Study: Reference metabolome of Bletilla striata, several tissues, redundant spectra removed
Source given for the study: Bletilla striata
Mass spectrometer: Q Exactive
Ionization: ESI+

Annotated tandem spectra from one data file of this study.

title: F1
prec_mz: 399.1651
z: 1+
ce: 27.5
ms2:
  57.0344: 64  # C3H5O+
  69.0344: 75  # C4H5O+
  81.0341: 43  # C5H5O+
  81.0705: 68  # C6H9+
  85.0291: 254  # C4H5O2+
  91.0549: 61  # C7H7+
  93.0703: 50  # C7H9+
  97.0287: 77  # C5H5O2+
  103.0547: 481  # C8H7+
  127.0391: 93  # C6H7O3+
  131.0493: 999  # C9H7O+
  148.0520: 119  # C9H8O2+•
  161.0596: 42  # C10H9O2+
  163.0754: 499  # C10H11O2+
ID: Composition C19H27O9+; not identified further. Confidence 1.00.

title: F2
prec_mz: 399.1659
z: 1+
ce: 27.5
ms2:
  69.0343: 96  # C4H5O+
  70.0660: 94
  76.0223: 89
  85.0291: 250  # C4H5O2+
  97.0291: 78  # C5H5O2+
  97.0654: 105  # C6H9O+
  103.0547: 523  # C8H7+
  107.0497: 101  # C7H7O+
  127.0394: 73  # C6H7O3+
  131.0494: 999  # C9H7O+
  148.0521: 121  # C9H8O2+•
  163.0755: 439  # C10H11O2+
  175.0761: 75  # C11H11O2+
  179.0486: 116
ID: Composition C19H27O9+; not identified further. Confidence 1.00.

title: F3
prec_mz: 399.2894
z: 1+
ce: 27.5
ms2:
  81.0707: 372  # C6H9+
  91.0549: 999  # C7H7+
  92.0582: 273
  93.0705: 352  # C7H9+
  95.0861: 482  # C7H11+
  105.0704: 385  # C8H9+
  107.0860: 497  # C8H11+
  109.1016: 341  # C8H13+
  119.0859: 430  # C9H11+
  133.1012: 450  # C10H13+
  145.1015: 333  # C11H13+
  147.1170: 327  # C11H15+
  159.1169: 256  # C12H15+
  381.2776: 409
ID: Composition C26H39O3+; not identified further. Confidence 0.99.

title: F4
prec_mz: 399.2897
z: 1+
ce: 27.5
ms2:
  79.0549: 317  # C6H7+
  81.0706: 999  # C6H9+
  91.0549: 362  # C7H7+
  93.0704: 280  # C7H9+
  95.0861: 281  # C7H11+
  105.0704: 403  # C8H9+
  107.0860: 340  # C8H11+
  109.0653: 353  # C7H9O+
  119.0859: 420  # C9H11+
  131.0856: 302  # C10H11+
  133.1013: 499  # C10H13+
  161.0962: 357  # C11H13O+
  381.2783: 445
  399.2883: 892  # C26H39O3+ (precursor)
ID: Composition C26H39O3+; not identified further. Confidence 1.00.

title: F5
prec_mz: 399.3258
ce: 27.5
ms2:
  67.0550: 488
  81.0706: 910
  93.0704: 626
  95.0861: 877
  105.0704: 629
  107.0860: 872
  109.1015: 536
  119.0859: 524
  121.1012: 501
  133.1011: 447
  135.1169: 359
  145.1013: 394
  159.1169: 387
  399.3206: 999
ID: Unassigned.

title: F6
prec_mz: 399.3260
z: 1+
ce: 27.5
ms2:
  81.0706: 640  # C6H9+
  93.0705: 594  # C7H9+
  95.0861: 999  # C7H11+
  105.0702: 340  # C8H9+
  107.0860: 758  # C8H11+
  109.1016: 450  # C8H13+
  119.0859: 400  # C9H11+
  121.1015: 584  # C9H13+
  133.1012: 306  # C10H13+
  135.1169: 606  # C10H15+
  147.1170: 358  # C11H15+
  149.1326: 336  # C11H17+
  191.1795: 650  # C14H23+
  399.3265: 439  # C27H43O2+ (precursor)
ID: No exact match. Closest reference: Obeticholic acid, CCC1C(O)C2C3CCC(C(C)CCC(=O)O)C3(C)CCC2C2(C)CCC(O)CC12 ([M+H-2H2O]+ 385.3101), shifted by +14.0157 (+CH2). Ion formula C27H43O2+. Probably one more CH2 (methylated form or homolog); the site is not known.

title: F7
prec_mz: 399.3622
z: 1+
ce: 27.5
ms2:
  67.0550: 341  # C5H7+
  81.0705: 543  # C6H9+
  93.0704: 369  # C7H9+
  95.0862: 695  # C7H11+
  97.0653: 408  # C6H9O+
  105.0704: 507  # C8H9+
  109.0654: 403  # C7H9O+
  109.1019: 391  # C8H13+
  119.0857: 385  # C9H11+
  145.1014: 449  # C11H13+
  159.1170: 789  # C12H15+
  161.1329: 295  # C12H17+
  381.3521: 999  # C28H45+ (H2O lost)
  399.3625: 981  # C28H47O+ (precursor)
ID: Composition C28H47O+; not identified further. Likely class: Steroids and steroid derivatives. Confidence 1.00.

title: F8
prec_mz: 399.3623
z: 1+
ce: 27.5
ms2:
  67.0551: 361  # C5H7+
  81.0706: 795  # C6H9+
  93.0705: 539  # C7H9+
  95.0860: 999  # C7H11+
  107.0858: 668  # C8H11+
  109.1015: 729  # C8H13+
  119.0859: 426  # C9H11+
  121.1014: 784  # C9H13+
  123.1171: 375  # C9H15+
  133.1014: 526  # C10H13+
  135.1169: 462  # C10H15+
  149.1326: 391  # C11H17+
  163.1483: 414  # C12H19+
  191.1797: 420  # C14H23+
ID: Likely formula C28H46O ([M+H]+, ion C28H47O+). Confidence 0.78.

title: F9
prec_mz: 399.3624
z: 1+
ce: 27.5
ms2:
  69.0707: 352  # C5H9+
  81.0706: 628  # C6H9+
  93.0704: 417  # C7H9+
  95.0861: 999  # C7H11+
  107.0860: 541  # C8H11+
  109.1016: 565  # C8H13+
  121.1015: 598  # C9H13+
  123.1171: 339  # C9H15+
  133.1015: 373  # C10H13+
  135.1169: 438  # C10H15+
  149.1328: 371  # C11H17+
  163.1483: 392  # C12H19+
  191.1795: 440  # C14H23+
  399.3621: 380  # C28H47O+ (precursor)
ID: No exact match. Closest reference: Allobetulin, CC1(C)CCC23CCC4(C)C(CCC5C6(C)CCC(O)C(C)(C)C6CCC54C)C2C1OC3 ([M+H-H2O]+ 425.3778), shifted by -26.0157 (-C2H2). Ion formula C28H47O+.

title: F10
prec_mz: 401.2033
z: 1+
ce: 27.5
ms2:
  55.0552: 78  # C4H7+
  70.0659: 481  # C4H8N+
  72.0816: 999  # C4H10N+
  84.0451: 208  # C4H6NO+
  86.0971: 122  # C5H12N+
  102.0554: 118  # C4H8NO2+
  113.0714: 63  # C5H9N2O+
  116.0710: 723  # C5H10NO2+
  141.0658: 84  # C6H9N2O2+
  159.0764: 64  # C6H11N2O3+
  169.0609: 164  # C7H9N2O3+
  187.0715: 315  # C7H11N2O4+
  240.1345: 95  # C11H18N3O3+ (C6H11NO4 lost)
  286.1403: 140  # C12H20N3O5+ (C5H9NO2 lost)
ID: Likely formula C17H28N4O7 ([M+H]+, ion C17H29N4O7+). Confidence 0.92.
Chance of each structure for C17H28N4O7 [M+H]+: CC(C)C(NC(=O)CNC(=O)C(N)CCC(=O)O)C(=O)N1CCCC1C(=O)O (in silico): 0.16; other: 0.84

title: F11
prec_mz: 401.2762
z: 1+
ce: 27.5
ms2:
  55.0551: 79  # C4H7+
  72.0816: 999  # C4H10N+
  86.0971: 293  # C5H12N+
  107.0496: 51  # C7H7O+
  143.1181: 184  # C7H15N2O+
  167.0704: 67  # C9H11O3+
  171.1129: 265  # C8H15N2O2+
  199.1805: 58  # C11H23N2O+
  225.1597: 46  # C12H21N2O2+ (C7H16N2O3 lost)
  231.1706: 173  # C11H23N2O3+ (C8H14N2O2 lost)
  270.1815: 64  # C13H24N3O3+ (C6H13NO2 lost)
  315.0867: 48
  330.1102: 48
  383.1490: 45
ID: Likely formula C19H36N4O5 ([M+H]+, ion C19H37N4O5+). Confidence 0.97.
Chance of each structure for C19H36N4O5 [M+H]+: CC(C)CC(NC(=O)C(NC(=O)C(C)NC(=O)C(N)C(C)C)C(C)C)C(=O)O (in silico): 0.14; CCC(C)C(NC(=O)C(NC(=O)C(C)NC(=O)C(N)C(C)C)C(C)C)C(=O)O: 0.11; other: 0.75

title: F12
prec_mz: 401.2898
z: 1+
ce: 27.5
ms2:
  57.0708: 999  # C4H9+
  67.0551: 340  # C5H7+
  69.0343: 595  # C4H5O+
  71.0863: 589  # C5H11+
  81.0342: 489  # C5H5O+
  81.0705: 542  # C6H9+
  83.0861: 356  # C6H11+
  85.0291: 468  # C4H5O2+
  85.1018: 394  # C6H13+
  95.0860: 714  # C7H11+
  97.0289: 294  # C5H5O2+
  109.0288: 273  # C6H5O2+
  109.1015: 384  # C8H13+
  127.0391: 413  # C6H7O3+
ID: Composition C22H41O6+; not identified further. Confidence 1.00.

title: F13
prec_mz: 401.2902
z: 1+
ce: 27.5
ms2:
  57.0708: 999  # C4H9+
  67.0551: 408  # C5H7+
  69.0343: 549  # C4H5O+
  71.0864: 756  # C5H11+
  81.0342: 586  # C5H5O+
  81.0705: 619  # C6H9+
  83.0862: 346  # C6H11+
  85.0291: 488  # C4H5O2+
  85.1019: 342  # C6H13+
  95.0861: 766  # C7H11+
  109.0289: 334  # C6H5O2+
  109.1016: 406  # C8H13+
  127.0393: 460  # C6H7O3+
  239.2371: 349  # C16H31O+ (C6H10O5 lost)
ID: Composition C22H41O6+; not identified further. Confidence 1.00.

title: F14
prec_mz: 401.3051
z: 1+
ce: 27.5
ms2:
  81.0705: 582  # C6H9+
  91.0548: 440  # C7H7+
  93.0704: 530  # C7H9+
  95.0861: 817  # C7H11+
  105.0703: 665  # C8H9+
  107.0859: 652  # C8H11+
  109.1016: 500  # C8H13+
  119.0858: 999  # C9H11+
  121.1014: 430  # C9H13+
  133.1013: 770  # C10H13+
  145.1012: 551  # C11H13+
  147.1169: 539  # C11H15+
  159.1172: 438  # C12H15+
  365.2835: 447
ID: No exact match. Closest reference: Asiatic Acid, CC1CCC2(C(=O)O)CCC3(C)C(=CCC4C5(C)CC(O)C(O)C(C)(CO)C5CCC43C)C2C1C ([M+H-H2O]+ 471.3469), shifted by -70.0419 (-C4H6O). That gives C26H41O3+. Treat the relationship as a lead only.

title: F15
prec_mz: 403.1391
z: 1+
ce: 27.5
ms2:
  153.0702: 43  # C12H9+
  181.0648: 410  # C13H9O+
  198.0677: 49
  209.0598: 586  # C14H9O2+ (C7H14O6 lost)
  210.0664: 43
  226.0627: 228  # C14H10O3+•
  241.0860: 999  # C15H13O3+ (C6H10O5 lost)
  403.1386: 181  # C21H23O8+ (precursor)
ID: Likely formula C21H22O8 ([M+H]+, ion C21H23O8+). Confidence 0.88.
Chance of each structure: COc1cc(OC2OC(CO)C(O)C(O)C2O)cc2ccc3cccc(O)c3c12 as [M+H]+: 0.07; COc1cc(OC2OC(CO)C(O)C(O)C2O)cc2c1-c1c(O)cccc1C(O)C2 as [M+H-H2O]+: 0.05; other: 0.88

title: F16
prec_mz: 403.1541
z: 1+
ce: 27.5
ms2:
  103.0548: 191  # C8H7+
  105.0703: 188  # C8H9+
  131.0495: 212  # C9H7O+
  137.0598: 517  # C8H9O2+
  161.0599: 999  # C10H9O2+
  163.0756: 176  # C10H11O2+
  241.0860: 314  # C15H13O3+ (C10H10O2 lost)
  279.1018: 246  # C18H15O3+ (C7H8O2 lost)
  328.1088: 162
  339.1021: 145  # C23H15O3+ (C2H8O2 lost)
  343.1323: 204
  371.1280: 896  # C24H19O4+ (CH4O lost)
  375.1605: 146  # C24H23O4+ (CO lost)
  403.1541: 949  # C25H23O5+ (precursor)
ID: Composition C25H23O5+; not identified further. Confidence 0.97.

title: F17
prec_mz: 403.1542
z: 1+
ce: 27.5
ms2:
  91.0548: 147  # C7H7+
  93.0705: 172  # C7H9+
  103.0546: 183  # C8H7+
  105.0704: 275  # C8H9+
  131.0494: 205  # C9H7O+
  137.0598: 689  # C8H9O2+
  161.0599: 999  # C10H9O2+
  163.0753: 196  # C10H11O2+
  241.0861: 325  # C15H13O3+ (C10H10O2 lost)
  279.1019: 232  # C18H15O3+ (C7H8O2 lost)
  328.1100: 157  # C22H16O3+•
  343.1335: 162  # C23H19O3+ (C2H4O2 lost)
  371.1281: 960  # C24H19O4+ (CH4O lost)
  403.1546: 968  # C25H23O5+ (precursor)
ID: Composition C25H23O5+; not identified further. Confidence 0.97.

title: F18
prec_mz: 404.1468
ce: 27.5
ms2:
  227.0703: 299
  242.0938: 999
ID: Not annotated.

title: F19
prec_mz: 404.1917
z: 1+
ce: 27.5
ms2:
  107.0496: 999  # C7H7O+
ID: Ion formula probably C18H30NO9+. Confidence 0.90.

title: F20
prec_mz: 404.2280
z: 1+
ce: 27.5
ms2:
  107.0496: 999  # C7H7O+
ID: Ion formula probably C19H34NO8+. Confidence 0.87.

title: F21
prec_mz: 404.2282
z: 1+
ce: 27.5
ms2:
  123.0807: 999  # C8H11O+
  181.1222: 79  # C11H17O2+
  207.1388: 53  # C13H19O2+ (C6H15NO6 lost)
  225.1491: 141  # C13H21O3+ (C6H13NO5 lost)
ID: Likely formula C19H30O8 ([M+NH4]+, ion C19H34NO8+). Confidence 0.98.
Chance of each structure for C19H30O8 [M+NH4]+: CC1=CC(=O)CC(C)(C)C1C1OC1C(C)OC1OC(CO)C(O)C(O)C1O (in silico): 0.07; CC(=O)CCC1=C(C)C(=O)C(OC2OC(CO)C(O)C(O)C2O)CC1(C)C: 0.06; other: 0.87

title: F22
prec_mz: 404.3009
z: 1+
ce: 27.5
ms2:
  55.0553: 756  # C4H7+
  67.0551: 828  # C5H7+
  71.0862: 460  # C5H11+
  79.0551: 641  # C6H7+
  81.0706: 999  # C6H9+
  83.0861: 503  # C6H11+
  91.0548: 665  # C7H7+
  93.0707: 692  # C7H9+
  97.1016: 503  # C7H13+
  105.0703: 506  # C8H9+
  107.0862: 516  # C8H11+
  119.0858: 567  # C9H11+
  125.0961: 574  # C8H13O+
  286.2012: 497  # C15H28NO4+ (C6H14O2 lost)
ID: Composition C21H42NO6+; not identified further. Confidence 1.00.

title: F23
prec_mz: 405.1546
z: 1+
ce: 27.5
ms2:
  85.0291: 85  # C4H5O2+
  165.0701: 63  # C13H9+
  183.0806: 77  # C13H11O+
  197.0962: 73  # C14H13O+
  210.0678: 43
  211.0756: 125  # C14H11O2+ (C7H14O6 lost)
  212.0832: 73
  225.0911: 98  # C15H13O2+ (C6H12O6 lost)
  228.0775: 71
  243.1017: 999  # C15H15O3+ (C6H10O5 lost)
ID: Likely formula C21H24O8 ([M+H]+, ion C21H25O8+). Confidence 0.84.

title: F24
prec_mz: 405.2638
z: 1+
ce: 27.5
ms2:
  67.0551: 706  # C5H7+
  79.0550: 500  # C6H7+
  81.0706: 719  # C6H9+
  91.0549: 574  # C7H7+
  93.0705: 596  # C7H9+
  95.0861: 577  # C7H11+
  105.0704: 668  # C8H9+
  107.0860: 441  # C8H11+
  119.0859: 569  # C9H11+
  131.0857: 480  # C10H11+
  133.1012: 362  # C10H13+
  369.2423: 560
  387.2530: 602  # C24H35O4+ (H2O lost)
  405.2636: 999  # C24H37O5+ (precursor)
ID: Composition C24H37O5+; not identified further. Confidence 0.99.

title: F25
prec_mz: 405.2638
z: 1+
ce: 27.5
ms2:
  67.0551: 682  # C5H7+
  79.0550: 599  # C6H7+
  81.0706: 901  # C6H9+
  91.0549: 716  # C7H7+
  93.0705: 704  # C7H9+
  95.0861: 613  # C7H11+
  105.0703: 728  # C8H9+
  107.0860: 474  # C8H11+
  119.0858: 546  # C9H11+
  131.0858: 559  # C10H11+
  133.1013: 397  # C10H13+
  369.2422: 591
  387.2533: 460  # C24H35O4+ (H2O lost)
  405.2639: 999  # C24H37O5+ (precursor)
ID: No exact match. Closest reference: Bufalin, CC12CCC(O)CC1CCC1C2CCC2(C)C(c3ccc(=O)oc3)CCC12O ([M+H]+ 387.2530), shifted by +18.0106 (+H2O). Ion formula C24H37O5+. Probably water added: a hydrated form, or a less dehydrated ion of the same compound; the site is not known. The link is tentative.

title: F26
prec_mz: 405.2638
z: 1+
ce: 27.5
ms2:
  67.0551: 824  # C5H7+
  79.0550: 654  # C6H7+
  81.0706: 999  # C6H9+
  91.0549: 821  # C7H7+
  93.0705: 817  # C7H9+
  95.0862: 719  # C7H11+
  105.0704: 721  # C8H9+
  107.0859: 515  # C8H11+
  119.0860: 630  # C9H11+
  131.0858: 496  # C10H11+
  133.1017: 519  # C10H13+
  369.2422: 515
  387.2528: 650
  405.2628: 997  # C24H37O5+ (precursor)
ID: Composition C24H37O5+; not identified further. Confidence 0.99.

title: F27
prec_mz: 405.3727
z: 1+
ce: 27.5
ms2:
  57.0707: 95  # C4H9+
  67.0550: 112  # C5H7+
  69.0706: 48  # C5H9+
  71.0863: 52  # C5H11+
  81.0703: 57  # C6H9+
  91.0547: 72  # C7H7+
  93.0704: 365  # C7H9+
  95.0861: 218  # C7H11+
  107.0859: 70  # C8H11+
  111.0807: 183  # C7H11O+
  139.0754: 172  # C8H11O2+
  153.0913: 91  # C9H13O2+
  167.1064: 68  # C10H15O2+
  405.3730: 999  # C27H49O2+ (precursor)
ID: Ion formula probably C27H49O2+. Confidence 0.72.

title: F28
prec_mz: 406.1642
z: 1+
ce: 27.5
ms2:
  58.9958: 126  # C2H3S+
  76.0223: 204  # C2H6NS+
  81.0706: 185  # C6H9+
  84.0450: 241  # C4H6NO+
  98.0970: 108  # C6H12N+
  116.0168: 225  # C4H6NOS+
  130.0500: 77  # C5H8NO3+
  156.0845: 193  # C8H14NS+
  156.1022: 126  # C8H14NO2+
  157.0683: 104  # C8H13OS+
  162.0220: 222  # C5H8NO3S+
  174.0948: 136  # C8H16NOS+
  179.0486: 99  # C5H11N2O3S+
  259.1112: 999  # C11H19N2O3S+ (C5H9NO4 lost)
ID: Likely formula C16H27N3O7S ([M+H]+, ion C16H28N3O7S+). Likely class: Carboxylic acids and derivatives. Confidence 0.93.
Chance of each structure for C16H27N3O7S [M+H]+: CCCC(CC=O)SCC(NC(=O)CCC(N)C(=O)O)C(=O)NCC(=O)O: 0.30; other: 0.70

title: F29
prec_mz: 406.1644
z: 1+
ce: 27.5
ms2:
  58.9958: 129  # C2H3S+
  76.0223: 205  # C2H6NS+
  81.0705: 211  # C6H9+
  84.0451: 258  # C4H6NO+
  98.0969: 135  # C6H12N+
  116.0167: 217  # C4H6NOS+
  144.0115: 86  # C5H6NO2S+
  156.0844: 201  # C8H14NS+
  156.1022: 137  # C8H14NO2+
  157.0682: 85  # C8H13OS+
  162.0221: 195  # C5H8NO3S+
  174.0948: 127  # C8H16NOS+
  179.0487: 84  # C5H11N2O3S+
  259.1112: 999  # C11H19N2O3S+ (C5H9NO4 lost)
ID: Likely formula C16H27N3O7S ([M+H]+, ion C16H28N3O7S+). Confidence 0.93.
Chance of each structure for C16H27N3O7S [M+H]+: CCCC(CC=O)SCC(NC(=O)CCC(N)C(=O)O)C(=O)NCC(=O)O: 0.30; other: 0.70

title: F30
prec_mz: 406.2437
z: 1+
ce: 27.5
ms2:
  70.0660: 999
  81.0705: 522  # C6H9+
  83.0497: 302  # C5H7O+
  85.0292: 266  # C4H5O2+
  107.0497: 361  # C7H7O+
  107.0859: 520  # C8H11+
  109.0652: 440  # C7H9O+
  112.0762: 237
  121.1016: 620  # C9H13+
  133.1013: 996  # C10H13+
  137.0962: 250  # C9H13O+
  191.1431: 457  # C13H19O+
  209.1544: 595  # C13H21O2+ (C6H15NO6 lost)
  244.0957: 272  # C11H16O6+•
ID: Composition C19H36NO8+; not identified further. Confidence 1.00.

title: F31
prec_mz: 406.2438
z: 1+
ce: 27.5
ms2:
  79.0547: 79  # C6H7+
  85.0292: 98  # C4H5O2+
  93.0705: 262  # C7H9+
  95.0863: 104  # C7H11+
  107.0498: 92  # C7H7O+
  107.0860: 277  # C8H11+
  119.0857: 91  # C9H11+
  121.1015: 999  # C9H13+
  139.1119: 761  # C9H15O+
  163.1483: 225  # C12H19+
  167.0705: 170  # C9H11O3+
  168.0746: 99
  191.1430: 159  # C13H19O+
  209.1538: 226  # C13H21O2+ (C6H15NO6 lost)
ID: Likely formula C19H32O8 ([M+NH4]+, ion C19H36NO8+). Confidence 0.99.

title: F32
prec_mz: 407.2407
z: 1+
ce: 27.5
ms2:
  67.0550: 22  # C5H7+
  79.0548: 14  # C6H7+
  81.0705: 35  # C6H9+
  91.0547: 19  # C7H7+
  93.0703: 22  # C7H9+
  95.0499: 15  # C6H7O+
  95.0860: 37  # C7H11+
  105.0703: 23  # C8H9+
  107.0858: 19  # C8H11+
  109.1013: 15  # C8H13+
  119.0859: 16  # C9H11+
  121.1019: 20  # C9H13+
  145.1013: 22  # C11H13+
  407.2405: 999  # C21H36NaO6+ (precursor)
ID: Likely formula C21H36O6 ([M+Na]+, ion C21H36NaO6+). Confidence 0.86.

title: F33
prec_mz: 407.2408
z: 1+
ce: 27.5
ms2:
  67.0550: 10  # C5H7+
  69.0708: 8  # C5H9+
  79.0549: 8  # C6H7+
  81.0705: 12  # C6H9+
  91.0549: 12  # C7H7+
  93.0705: 9  # C7H9+
  95.0860: 12  # C7H11+
  105.0704: 11  # C8H9+
  109.1015: 7  # C8H13+
  117.0704: 7  # C9H9+
  119.0862: 7  # C9H11+
  131.0860: 9  # C10H11+
  321.1676: 49  # C16H26NaO5+ (C5H10O lost)
  407.2407: 999  # C21H36NaO6+ (precursor)
ID: Likely formula C21H36O6 ([M+Na]+, ion C21H36NaO6+). Confidence 0.94.
